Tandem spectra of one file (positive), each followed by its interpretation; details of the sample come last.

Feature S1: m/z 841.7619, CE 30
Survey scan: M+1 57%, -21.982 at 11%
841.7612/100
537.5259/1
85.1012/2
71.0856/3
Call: Tentative composition C53H102NaO5+. It comes off at 11.3 min.
Assigned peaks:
- 71.0856 = C5H11+
- 85.1012 = C6H13+
- 841.7612 = C53H102NaO5+ (precursor)

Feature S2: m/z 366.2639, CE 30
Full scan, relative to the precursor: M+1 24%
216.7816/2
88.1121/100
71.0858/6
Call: Ion formula C21H36NO4+; adduct and structure open. Confidence 0.91. It comes off at 11.3 min.
Assigned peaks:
- 71.0858 = C5H11+
- 88.1121 = C5H14N+

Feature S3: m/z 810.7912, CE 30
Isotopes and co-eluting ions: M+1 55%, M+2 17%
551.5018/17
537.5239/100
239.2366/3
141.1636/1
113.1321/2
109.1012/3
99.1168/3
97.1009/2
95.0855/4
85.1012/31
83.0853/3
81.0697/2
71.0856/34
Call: TG O-48:0, C51H100O5, [M+NH4]+ (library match). Sum composition; the individual chains are not resolved. It comes off at 11.3 min.
Assigned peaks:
- 71.0856 = C5H11+
- 81.0697 = C6H9+
- 85.1012 = C6H13+
- 97.1009 = C7H13+
- 99.1168 = C7H15+
- 113.1321 = C8H17+
- 141.1636 = C10H21+
- 239.2366 = C16H31O+
- 537.5239 = C35H69O3+

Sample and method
Source: Homo sapiens
Acquired on: Thermo Q Exactive HF hybrid Orbitrap
Genotype: HADHA knockout
Material: iPSC-derived cardiomyocytes
Method: reversed phase C18, positive mode
Treatment: fatty acid supplementation
Mass range: lowmz
Time: 6 days
Project: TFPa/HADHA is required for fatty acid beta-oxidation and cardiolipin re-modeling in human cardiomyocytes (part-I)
